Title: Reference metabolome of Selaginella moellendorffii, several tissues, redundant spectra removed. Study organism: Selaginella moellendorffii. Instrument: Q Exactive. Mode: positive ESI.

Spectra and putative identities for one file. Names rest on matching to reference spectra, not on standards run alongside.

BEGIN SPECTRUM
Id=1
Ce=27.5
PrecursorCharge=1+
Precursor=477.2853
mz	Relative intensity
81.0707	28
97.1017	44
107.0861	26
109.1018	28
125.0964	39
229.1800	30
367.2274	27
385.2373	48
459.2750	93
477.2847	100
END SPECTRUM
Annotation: Ion formula C27H41O7+; adduct and structure open. Estimated probability 0.94.
Assigned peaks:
m/z 81.0707 C6H9+
m/z 97.1017 C7H13+
m/z 107.0861 C8H11+
m/z 109.1018 C8H13+
m/z 125.0964 C8H13O+
m/z 229.1800 C13H25O3+
m/z 367.2274 C24H31O3+
m/z 385.2373 C24H33O4+ (loss of C3H8O3)
m/z 459.2750 C27H39O6+ (loss of H2O)
m/z 477.2847 C27H41O7+ (precursor)

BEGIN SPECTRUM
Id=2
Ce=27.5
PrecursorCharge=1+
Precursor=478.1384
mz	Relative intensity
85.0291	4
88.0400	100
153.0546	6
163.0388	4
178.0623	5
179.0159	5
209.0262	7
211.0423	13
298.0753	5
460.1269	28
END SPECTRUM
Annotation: Formula C19H27NO11S ([M+H]+), rings plus double bonds: 7. No structure assigned.
Assigned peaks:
m/z 85.0291 C4H5O2+
m/z 88.0400 C3H6NO2+
m/z 153.0546 C8H9O3+
m/z 163.0388 C9H7O3+
m/z 179.0159 C9H7O2S+
m/z 211.0423 C10H11O3S+
m/z 298.0753 C13H16NO5S+
m/z 460.1269 C19H26NO10S+ (loss of H2O)

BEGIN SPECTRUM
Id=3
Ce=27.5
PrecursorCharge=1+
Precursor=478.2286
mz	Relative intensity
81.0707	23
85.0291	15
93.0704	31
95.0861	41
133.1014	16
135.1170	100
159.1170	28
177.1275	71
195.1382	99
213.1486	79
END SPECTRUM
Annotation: Likely formula C21H32O11 ([M+NH4]+, ion C21H36NO11+). Estimated probability 0.99.
Assigned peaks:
m/z 81.0707 C6H9+
m/z 85.0291 C4H5O2+
m/z 93.0704 C7H9+
m/z 95.0861 C7H11+
m/z 133.1014 C10H13+
m/z 135.1170 C10H15+
m/z 159.1170 C12H15+
m/z 177.1275 C12H17O+
m/z 195.1382 C12H19O2+
m/z 213.1486 C12H21O3+

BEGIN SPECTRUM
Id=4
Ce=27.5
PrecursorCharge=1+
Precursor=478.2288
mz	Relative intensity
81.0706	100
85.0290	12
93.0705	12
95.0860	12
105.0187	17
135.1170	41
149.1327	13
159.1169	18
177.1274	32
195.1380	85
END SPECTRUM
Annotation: Likely formula C21H32O11 ([M+NH4]+, ion C21H36NO11+). Estimated probability 0.97.
Assigned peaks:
m/z 81.0706 C6H9+
m/z 85.0290 C4H5O2+
m/z 93.0705 C7H9+
m/z 95.0860 C7H11+
m/z 105.0187 C3H5O4+
m/z 135.1170 C10H15+
m/z 149.1327 C11H17+
m/z 159.1169 C12H15+
m/z 177.1274 C12H17O+
m/z 195.1380 C12H19O2+

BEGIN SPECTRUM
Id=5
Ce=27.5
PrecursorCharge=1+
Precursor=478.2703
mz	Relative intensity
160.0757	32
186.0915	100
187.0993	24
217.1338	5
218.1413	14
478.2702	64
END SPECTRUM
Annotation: Ion formula C28H36N3O4+; adduct and structure open. Estimated probability 0.96.
Assigned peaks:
m/z 160.0757 C10H10NO+
m/z 186.0915 C12H12NO+
m/z 187.0993 C12H13NO+•
m/z 217.1338 C13H17N2O+
m/z 218.1413 C13H18N2O+•
m/z 478.2702 C28H36N3O4+ (precursor)

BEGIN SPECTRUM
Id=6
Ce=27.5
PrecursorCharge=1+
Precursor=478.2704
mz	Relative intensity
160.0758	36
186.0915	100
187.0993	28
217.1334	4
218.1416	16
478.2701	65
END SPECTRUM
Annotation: Ion formula C28H36N3O4+; adduct and structure open. Estimated probability 0.96.
Assigned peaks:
m/z 160.0758 C10H10NO+
m/z 186.0915 C12H12NO+
m/z 187.0993 C12H13NO+•
m/z 217.1334 C13H17N2O+
m/z 218.1416 C13H18N2O+•
m/z 478.2701 C28H36N3O4+ (precursor)

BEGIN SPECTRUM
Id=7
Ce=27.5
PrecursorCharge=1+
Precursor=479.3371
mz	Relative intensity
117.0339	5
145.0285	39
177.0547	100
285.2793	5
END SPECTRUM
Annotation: Ion formula C28H47O6+; adduct and structure open. Estimated probability 0.98.
Assigned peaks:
m/z 117.0339 C8H5O+
m/z 145.0285 C9H5O2+
m/z 177.0547 C10H9O3+
m/z 285.2793 C18H37O2+

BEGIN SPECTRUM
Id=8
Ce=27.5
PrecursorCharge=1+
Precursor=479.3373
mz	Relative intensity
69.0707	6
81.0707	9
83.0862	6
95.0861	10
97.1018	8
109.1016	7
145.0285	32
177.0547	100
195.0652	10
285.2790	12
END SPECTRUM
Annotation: Likely formula C28H46O6 ([M+H]+, ion C28H47O6+). Estimated probability 0.97.
Assigned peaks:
m/z 69.0707 C5H9+
m/z 81.0707 C6H9+
m/z 83.0862 C6H11+
m/z 95.0861 C7H11+
m/z 97.1018 C7H13+
m/z 109.1016 C8H13+
m/z 145.0285 C9H5O2+
m/z 177.0547 C10H9O3+
m/z 195.0652 C10H11O4+
m/z 285.2790 C18H37O2+

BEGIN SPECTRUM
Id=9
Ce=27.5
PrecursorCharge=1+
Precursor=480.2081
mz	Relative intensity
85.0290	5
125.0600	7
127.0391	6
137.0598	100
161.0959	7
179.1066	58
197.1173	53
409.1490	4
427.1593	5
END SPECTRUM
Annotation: Likely formula C20H30O12 ([M+NH4]+, ion C20H34NO12+). Estimated probability 0.98.
Assigned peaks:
m/z 85.0290 C4H5O2+
m/z 125.0600 C7H9O2+
m/z 127.0391 C6H7O3+
m/z 137.0598 C8H9O2+
m/z 161.0959 C11H13O+
m/z 179.1066 C11H15O2+
m/z 197.1173 C11H17O3+
m/z 409.1490 C20H25O9+ (loss of H9NO3)
m/z 427.1593 C20H27O10+ (loss of 2 H2O + NH3)

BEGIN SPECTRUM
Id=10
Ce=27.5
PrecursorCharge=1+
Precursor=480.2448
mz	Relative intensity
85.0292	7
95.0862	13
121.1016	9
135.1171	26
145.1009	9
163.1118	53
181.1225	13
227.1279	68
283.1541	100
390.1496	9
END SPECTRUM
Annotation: Likely formula C21H34O11 ([M+NH4]+, ion C21H38NO11+). Estimated probability 0.95.
Assigned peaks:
m/z 85.0292 C4H5O2+
m/z 95.0862 C7H11+
m/z 121.1016 C9H13+
m/z 135.1171 C10H15+
m/z 145.1009 C11H13+
m/z 163.1118 C11H15O+
m/z 181.1225 C11H17O2+
m/z 227.1279 C12H19O4+
m/z 283.1541 C15H23O5+

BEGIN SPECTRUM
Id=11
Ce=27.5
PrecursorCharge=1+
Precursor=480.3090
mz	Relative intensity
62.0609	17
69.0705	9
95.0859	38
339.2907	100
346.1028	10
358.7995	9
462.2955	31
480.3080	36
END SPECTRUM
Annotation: Lipid: LPE 18:1 (C23H46NO7P, [M+H]+).
Assigned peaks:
m/z 62.0609 C2H8NO+
m/z 69.0705 C5H9+
m/z 95.0859 C7H11+
m/z 339.2907 C21H39O3+
m/z 480.3080 C23H47NO7P+ (precursor)

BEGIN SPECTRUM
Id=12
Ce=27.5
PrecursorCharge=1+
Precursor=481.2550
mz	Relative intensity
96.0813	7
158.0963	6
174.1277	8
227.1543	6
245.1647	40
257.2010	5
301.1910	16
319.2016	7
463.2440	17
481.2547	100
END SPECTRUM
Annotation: Ion formula C24H37N2O8+; adduct and structure open. Estimated probability 0.95.
Assigned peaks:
m/z 96.0813 C6H10N+
m/z 158.0963 C11H12N+
m/z 174.1277 C12H16N+
m/z 227.1543 C15H19N2+
m/z 245.1647 C15H21N2O+
m/z 257.2010 C17H25N2+
m/z 301.1910 C18H25N2O2+
m/z 319.2016 C18H27N2O3+
m/z 463.2440 C24H35N2O7+ (loss of H2O)
m/z 481.2547 C24H37N2O8+ (precursor)

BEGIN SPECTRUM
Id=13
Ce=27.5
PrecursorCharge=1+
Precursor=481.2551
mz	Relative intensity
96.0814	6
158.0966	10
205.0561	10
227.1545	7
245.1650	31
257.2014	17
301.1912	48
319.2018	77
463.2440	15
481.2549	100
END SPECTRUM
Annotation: Likely formula C24H36N2O8 ([M+H]+, ion C24H37N2O8+). Estimated probability 0.94.
Assigned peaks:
m/z 96.0814 C6H10N+
m/z 158.0966 C11H12N+
m/z 227.1545 C15H19N2+
m/z 245.1650 C15H21N2O+
m/z 257.2014 C17H25N2+
m/z 301.1912 C18H25N2O2+
m/z 319.2018 C18H27N2O3+
m/z 463.2440 C24H35N2O7+ (loss of H2O)
m/z 481.2549 C24H37N2O8+ (precursor)

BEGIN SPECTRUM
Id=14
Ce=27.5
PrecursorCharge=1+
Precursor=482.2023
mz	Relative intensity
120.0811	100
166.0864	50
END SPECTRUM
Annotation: Level 4: C23H32NO10+.
Assigned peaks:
m/z 166.0864 C9H12NO2+

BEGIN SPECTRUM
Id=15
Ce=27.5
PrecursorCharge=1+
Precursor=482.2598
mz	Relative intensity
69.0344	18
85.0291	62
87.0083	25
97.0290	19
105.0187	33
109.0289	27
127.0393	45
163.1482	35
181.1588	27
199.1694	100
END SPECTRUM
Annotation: Likely formula C21H36O11 ([M+NH4]+, ion C21H40NO11+). Estimated probability 0.96.
Assigned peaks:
m/z 69.0344 C4H5O+
m/z 85.0291 C4H5O2+
m/z 87.0083 C3H3O3+
m/z 97.0290 C5H5O2+
m/z 105.0187 C3H5O4+
m/z 109.0289 C6H5O2+
m/z 127.0393 C6H7O3+
m/z 163.1482 C12H19+
m/z 181.1588 C12H21O+
m/z 199.1694 C12H23O2+

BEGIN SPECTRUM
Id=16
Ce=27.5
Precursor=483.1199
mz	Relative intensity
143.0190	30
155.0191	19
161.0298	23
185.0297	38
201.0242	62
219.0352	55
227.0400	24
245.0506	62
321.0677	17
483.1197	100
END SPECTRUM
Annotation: Unknown.

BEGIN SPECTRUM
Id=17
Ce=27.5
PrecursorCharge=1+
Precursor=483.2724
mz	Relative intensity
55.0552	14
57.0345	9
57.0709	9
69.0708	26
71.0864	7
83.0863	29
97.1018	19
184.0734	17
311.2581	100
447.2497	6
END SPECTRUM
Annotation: Likely formula C22H43O9P ([M+H]+, ion C22H44O9P+). Likely class: Glycerophospholipids. Estimated probability 0.98.
Assigned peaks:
m/z 55.0552 C4H7+
m/z 57.0345 C3H5O+
m/z 57.0709 C4H9+
m/z 69.0708 C5H9+
m/z 71.0864 C5H11+
m/z 83.0863 C6H11+
m/z 97.1018 C7H13+
m/z 184.0734 C9H12O4+•
m/z 311.2581 C19H35O3+

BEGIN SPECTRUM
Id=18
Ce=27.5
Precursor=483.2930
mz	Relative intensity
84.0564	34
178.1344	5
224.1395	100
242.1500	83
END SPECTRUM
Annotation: No confident match or formula.

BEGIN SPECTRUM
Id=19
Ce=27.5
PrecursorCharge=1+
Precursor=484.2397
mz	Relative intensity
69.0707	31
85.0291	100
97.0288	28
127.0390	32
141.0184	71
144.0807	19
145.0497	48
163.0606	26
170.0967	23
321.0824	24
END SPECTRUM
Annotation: Ion formula C20H38NO12+; adduct and structure open. Estimated probability 1.00.
Assigned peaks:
m/z 69.0707 C5H9+
m/z 85.0291 C4H5O2+
m/z 97.0288 C5H5O2+
m/z 127.0390 C6H7O3+
m/z 141.0184 C6H5O4+
m/z 145.0497 C6H9O4+
m/z 163.0606 C6H11O5+
m/z 170.0967 C12H12N+

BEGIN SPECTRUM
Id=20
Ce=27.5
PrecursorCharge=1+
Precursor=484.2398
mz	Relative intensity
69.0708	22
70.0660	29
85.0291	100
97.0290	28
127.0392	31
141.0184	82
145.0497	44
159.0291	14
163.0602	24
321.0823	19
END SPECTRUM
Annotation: Ion formula C20H38NO12+; adduct and structure open. Estimated probability 1.00.
Assigned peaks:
m/z 69.0708 C5H9+
m/z 85.0291 C4H5O2+
m/z 97.0290 C5H5O2+
m/z 127.0392 C6H7O3+
m/z 141.0184 C6H5O4+
m/z 145.0497 C6H9O4+
m/z 159.0291 C6H7O5+
m/z 163.0602 C6H11O5+

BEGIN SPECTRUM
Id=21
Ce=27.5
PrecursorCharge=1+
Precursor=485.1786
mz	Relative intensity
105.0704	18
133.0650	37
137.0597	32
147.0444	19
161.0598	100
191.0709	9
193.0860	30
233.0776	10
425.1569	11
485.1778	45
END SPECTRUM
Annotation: Likely formula C24H30O9 ([M+Na]+, ion C24H30NaO9+). Estimated probability 0.99.
Assigned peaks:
m/z 105.0704 C8H9+
m/z 133.0650 C9H9O+
m/z 137.0597 C8H9O2+
m/z 147.0444 C9H7O2+
m/z 161.0598 C10H9O2+
m/z 191.0709 C11H11O3+
m/z 193.0860 C11H13O3+
m/z 425.1569 C22H26NaO7+ (loss of C2H4O2)
m/z 485.1778 C24H30NaO9+ (precursor)

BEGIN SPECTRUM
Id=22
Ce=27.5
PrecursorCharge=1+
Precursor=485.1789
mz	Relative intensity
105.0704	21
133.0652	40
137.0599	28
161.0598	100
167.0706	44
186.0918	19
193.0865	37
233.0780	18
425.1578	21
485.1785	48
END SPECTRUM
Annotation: Likely formula C24H30O9 ([M+Na]+, ion C24H30NaO9+). Estimated probability 0.97.
Assigned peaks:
m/z 105.0704 C8H9+
m/z 133.0652 C9H9O+
m/z 137.0599 C8H9O2+
m/z 161.0598 C10H9O2+
m/z 167.0706 C9H11O3+
m/z 193.0865 C11H13O3+
m/z 233.0780 C11H14NaO4+
m/z 425.1578 C22H26NaO7+ (loss of C2H4O2)
m/z 485.1785 C24H30NaO9+ (precursor)

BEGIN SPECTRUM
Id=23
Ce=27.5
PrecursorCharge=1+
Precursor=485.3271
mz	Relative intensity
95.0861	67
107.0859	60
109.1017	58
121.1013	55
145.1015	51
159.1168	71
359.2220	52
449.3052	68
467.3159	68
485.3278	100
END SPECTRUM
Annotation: Ion formula C30H45O5+; adduct and structure open. Estimated probability 0.99.
Assigned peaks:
m/z 95.0861 C7H11+
m/z 107.0859 C8H11+
m/z 109.1017 C8H13+
m/z 121.1013 C9H13+
m/z 145.1015 C11H13+
m/z 159.1168 C12H15+
m/z 359.2220 C22H31O4+
m/z 449.3052 C30H41O3+ (loss of 2 H2O)
m/z 467.3159 C30H43O4+ (loss of H2O)
m/z 485.3278 C30H45O5+ (precursor)

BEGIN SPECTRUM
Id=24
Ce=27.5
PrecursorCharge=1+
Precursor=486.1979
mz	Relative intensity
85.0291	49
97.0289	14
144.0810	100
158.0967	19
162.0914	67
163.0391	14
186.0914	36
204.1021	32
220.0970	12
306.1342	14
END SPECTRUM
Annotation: Likely formula C22H31NO11 ([M+H]+, ion C22H32NO11+). Estimated probability 0.99.
Possible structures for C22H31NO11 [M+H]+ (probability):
OCC1OC(OCC2OC(OCCc3c[nH]c4ccccc34)C(O)C(O)C2O)C(O)C(O)C1O (in silico) (8%)
OCC1OC(OC2C(OCCc3c[nH]c4ccccc34)OC(CO)C(O)C2O)C(O)C(O)C1O (in silico) (6%)
OCCc1cn(C2OC(CO)C(O)C(O)C2OC2OC(CO)C(O)C(O)C2O)c2ccccc12 (in silico) (3%)
other (83%)
Assigned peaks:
m/z 85.0291 C4H5O2+
m/z 97.0289 C5H5O2+
m/z 144.0810 C10H10N+
m/z 158.0967 C11H12N+
m/z 162.0914 C10H12NO+
m/z 163.0391 C9H7O3+
m/z 186.0914 C12H12NO+
m/z 204.1021 C12H14NO2+
m/z 220.0970 C12H14NO3+
m/z 306.1342 C16H20NO5+

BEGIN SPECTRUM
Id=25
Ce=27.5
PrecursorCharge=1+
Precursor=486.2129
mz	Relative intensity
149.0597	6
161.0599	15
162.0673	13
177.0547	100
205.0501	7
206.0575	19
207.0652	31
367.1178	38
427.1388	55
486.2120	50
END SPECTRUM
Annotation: The ion is best explained as C26H32NO8+.
Assigned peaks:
m/z 149.0597 C9H9O2+
m/z 161.0599 C10H9O2+
m/z 162.0673 C10H10O2+•
m/z 177.0547 C10H9O3+
m/z 205.0501 C11H9O4+
m/z 206.0575 C11H10O4+•
m/z 207.0652 C11H11O4+
m/z 367.1178 C21H19O6+
m/z 427.1388 C23H23O8+ (loss of C3H9N)
m/z 486.2120 C26H32NO8+ (precursor)

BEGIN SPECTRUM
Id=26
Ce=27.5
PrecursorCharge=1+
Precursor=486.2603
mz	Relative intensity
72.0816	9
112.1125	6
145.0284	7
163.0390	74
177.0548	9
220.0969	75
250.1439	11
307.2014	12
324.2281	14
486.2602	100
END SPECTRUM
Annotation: Likely formula C26H35N3O6 ([M+H]+, ion C26H36N3O6+). Estimated probability 0.98.
Assigned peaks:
m/z 72.0816 C4H10N+
m/z 112.1125 C7H14N+
m/z 145.0284 C9H5O2+
m/z 163.0390 C9H7O3+
m/z 177.0548 C10H9O3+
m/z 220.0969 C12H14NO3+
m/z 250.1439 C14H20NO3+
m/z 307.2014 C17H27N2O3+
m/z 324.2281 C17H30N3O3+
m/z 486.2602 C26H36N3O6+ (precursor)

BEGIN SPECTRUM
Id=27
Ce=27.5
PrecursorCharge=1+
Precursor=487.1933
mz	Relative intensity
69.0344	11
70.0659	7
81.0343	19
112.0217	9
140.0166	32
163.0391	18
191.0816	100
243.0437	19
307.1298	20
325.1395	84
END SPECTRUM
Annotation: Ion formula C21H31N2O11+; adduct and structure open. Estimated probability 0.94.
Assigned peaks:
m/z 69.0344 C4H5O+
m/z 70.0659 C4H8N+
m/z 81.0343 C5H5O+
m/z 163.0391 C9H7O3+
m/z 191.0816 C10H11N2O2+
m/z 307.1298 C15H19N2O5+
m/z 325.1395 C15H21N2O6+

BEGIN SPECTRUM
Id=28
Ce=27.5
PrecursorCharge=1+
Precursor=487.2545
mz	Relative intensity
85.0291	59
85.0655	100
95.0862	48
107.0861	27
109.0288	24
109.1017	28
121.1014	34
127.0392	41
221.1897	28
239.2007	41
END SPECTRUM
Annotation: Ion formula C24H39O10+; adduct and structure open. Estimated probability 0.96.
Assigned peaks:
m/z 85.0291 C4H5O2+
m/z 85.0655 C5H9O+
m/z 95.0862 C7H11+
m/z 107.0861 C8H11+
m/z 109.0288 C6H5O2+
m/z 109.1017 C8H13+
m/z 121.1014 C9H13+
m/z 127.0392 C6H7O3+
m/z 221.1897 C15H25O+
m/z 239.2007 C15H27O2+

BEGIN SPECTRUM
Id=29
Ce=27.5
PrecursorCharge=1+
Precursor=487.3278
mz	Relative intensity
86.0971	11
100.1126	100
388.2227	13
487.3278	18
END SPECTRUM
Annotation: Likely formula C27H42N4O4 ([M+H]+, ion C27H43N4O4+). Estimated probability 0.98.
Assigned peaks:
m/z 86.0971 C5H12N+
m/z 100.1126 C6H14N+
m/z 388.2227 C21H30N3O4+ (loss of C6H13N)
m/z 487.3278 C27H43N4O4+ (precursor)

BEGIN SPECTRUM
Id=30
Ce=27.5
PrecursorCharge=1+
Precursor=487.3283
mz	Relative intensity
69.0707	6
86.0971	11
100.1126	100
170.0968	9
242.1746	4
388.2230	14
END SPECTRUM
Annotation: Likely formula C27H42N4O4 ([M+H]+, ion C27H43N4O4+). Estimated probability 0.94.
Assigned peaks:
m/z 69.0707 C5H9+
m/z 86.0971 C5H12N+
m/z 100.1126 C6H14N+
m/z 170.0968 C12H12N+
m/z 388.2230 C21H30N3O4+ (loss of C6H13N)

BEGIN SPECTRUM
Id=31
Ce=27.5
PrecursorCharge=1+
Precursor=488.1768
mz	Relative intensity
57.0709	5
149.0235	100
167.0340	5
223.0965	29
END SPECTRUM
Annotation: Likely formula C21H26O12 ([M+NH4]+, ion C21H30NO12+). Estimated probability 0.98.
Possible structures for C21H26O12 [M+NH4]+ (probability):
CCCCOC(=O)c1ccccc1C(=O)OC1OC(COC(=O)CC(=O)O)C(O)C(O)C1O (in silico) (17%)
other (83%)
Assigned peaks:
m/z 57.0709 C4H9+
m/z 149.0235 C8H5O3+
m/z 167.0340 C8H7O4+
m/z 223.0965 C12H15O4+

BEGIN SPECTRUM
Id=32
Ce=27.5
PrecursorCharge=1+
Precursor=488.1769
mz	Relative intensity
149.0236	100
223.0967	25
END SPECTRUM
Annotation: Likely formula C21H26O12 ([M+NH4]+, ion C21H30NO12+). Likely class: Carboxylic acids and derivatives. Estimated probability 0.98.
Possible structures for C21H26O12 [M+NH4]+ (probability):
CCCCOC(=O)c1ccccc1C(=O)OC1OC(COC(=O)CC(=O)O)C(O)C(O)C1O (in silico) (17%)
other (83%)
Assigned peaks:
m/z 149.0236 C8H5O3+
m/z 223.0967 C12H15O4+

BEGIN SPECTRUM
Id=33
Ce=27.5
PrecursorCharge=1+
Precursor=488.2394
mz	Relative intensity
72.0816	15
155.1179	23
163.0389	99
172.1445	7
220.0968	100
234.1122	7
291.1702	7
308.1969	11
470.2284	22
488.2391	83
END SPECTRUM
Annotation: Likely formula C25H33N3O7 ([M+H]+, ion C25H34N3O7+). Estimated probability 0.97.
Possible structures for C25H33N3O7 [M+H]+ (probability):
O=C(C=Cc1ccc(O)c(O)c1)NCCCCNCCCNC(=O)CC(O)c1ccc(O)c(O)c1 (in silico) (7%)
O=C(C=Cc1ccc(O)c(O)c1)NCCCNCCCCNC(=O)CC(O)c1ccc(O)c(O)c1 (in silico) (7%)
other (86%)
Assigned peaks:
m/z 72.0816 C4H10N+
m/z 155.1179 C8H15N2O+
m/z 163.0389 C9H7O3+
m/z 172.1445 C8H18N3O+
m/z 220.0968 C12H14NO3+
m/z 234.1122 C13H16NO3+
m/z 291.1702 C16H23N2O3+
m/z 308.1969 C16H26N3O3+
m/z 470.2284 C25H32N3O6+ (loss of H2O)
m/z 488.2391 C25H34N3O7+ (precursor)

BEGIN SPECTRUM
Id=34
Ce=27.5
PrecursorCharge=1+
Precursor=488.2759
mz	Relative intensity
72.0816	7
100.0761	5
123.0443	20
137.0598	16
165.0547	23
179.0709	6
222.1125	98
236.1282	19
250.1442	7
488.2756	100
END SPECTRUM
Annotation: Ion formula C26H38N3O6+; adduct and structure open. Estimated probability 0.98.
Assigned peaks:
m/z 72.0816 C4H10N+
m/z 100.0761 C5H10NO+
m/z 123.0443 C7H7O2+
m/z 137.0598 C8H9O2+
m/z 165.0547 C9H9O3+
m/z 179.0709 C10H11O3+
m/z 222.1125 C12H16NO3+
m/z 236.1282 C13H18NO3+
m/z 250.1442 C14H20NO3+
m/z 488.2756 C26H38N3O6+ (precursor)

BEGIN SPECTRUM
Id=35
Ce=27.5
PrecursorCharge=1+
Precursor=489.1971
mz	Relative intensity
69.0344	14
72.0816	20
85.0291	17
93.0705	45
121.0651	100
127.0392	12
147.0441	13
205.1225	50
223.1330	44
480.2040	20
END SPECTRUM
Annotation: C22H33O12+ fits the precursor and fragments; [M+H]+ of C22H32O12. Structure not assigned.
Assigned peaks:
m/z 69.0344 C4H5O+
m/z 85.0291 C4H5O2+
m/z 93.0705 C7H9+
m/z 121.0651 C8H9O+
m/z 127.0392 C6H7O3+
m/z 147.0441 C9H7O2+
m/z 205.1225 C13H17O2+
m/z 223.1330 C13H19O3+

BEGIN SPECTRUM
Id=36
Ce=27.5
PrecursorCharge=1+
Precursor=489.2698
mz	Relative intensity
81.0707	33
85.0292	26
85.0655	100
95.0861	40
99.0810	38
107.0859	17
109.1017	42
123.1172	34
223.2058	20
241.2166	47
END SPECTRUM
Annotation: Ion formula C24H41O10+; adduct and structure open. Estimated probability 0.98.
Assigned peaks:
m/z 81.0707 C6H9+
m/z 85.0292 C4H5O2+
m/z 85.0655 C5H9O+
m/z 95.0861 C7H11+
m/z 99.0810 C6H11O+
m/z 107.0859 C8H11+
m/z 109.1017 C8H13+
m/z 123.1172 C9H15+
m/z 223.2058 C15H27O+
m/z 241.2166 C15H29O2+

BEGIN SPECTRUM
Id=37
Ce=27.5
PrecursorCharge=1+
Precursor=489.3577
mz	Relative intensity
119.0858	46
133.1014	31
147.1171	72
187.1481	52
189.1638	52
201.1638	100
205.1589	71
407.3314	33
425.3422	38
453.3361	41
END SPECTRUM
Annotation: Level 3: C30H48O5 | [M+H]+ | euscaphic acid or isomer | C12=CCC3C4(C)CC(O)C(O)C(C)(C)C4CCC3(C)C1(C)CCC1(C(=O)O)CCC(C)C(C)(O)C21 The spectrum does not separate it from arjunic acid (CC1(C)CCC2(C(=O)O)CCC3(C)C(=CCC4C5(C)CC(O)C(O)C(C)(C)C5CCC43C)C2C1O).
Assigned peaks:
m/z 119.0858 C9H11+
m/z 133.1014 C10H13+
m/z 147.1171 C11H15+
m/z 187.1481 C14H19+
m/z 189.1638 C14H21+
m/z 201.1638 C15H21+
m/z 205.1589 C14H21O+
m/z 407.3314 C29H43O+ (loss of CH6O4)
m/z 425.3422 C29H45O2+ (loss of CH2O2 + H2O)

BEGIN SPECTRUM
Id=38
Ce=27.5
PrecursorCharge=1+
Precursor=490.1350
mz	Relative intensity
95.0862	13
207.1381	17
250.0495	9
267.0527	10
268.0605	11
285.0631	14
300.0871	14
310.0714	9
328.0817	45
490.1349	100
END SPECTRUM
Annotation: Tentative composition C23H24NO11+. Estimated probability 0.84.
Assigned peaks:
m/z 95.0862 C7H11+
m/z 207.1381 C13H19O2+
m/z 250.0495 C15H8NO3+
m/z 267.0527 C15H9NO4+•
m/z 268.0605 C15H10NO4+
m/z 285.0631 C15H11NO5+•
m/z 300.0871 C16H14NO5+
m/z 310.0714 C17H12NO5+
m/z 328.0817 C17H14NO6+
m/z 490.1349 C23H24NO11+ (precursor)
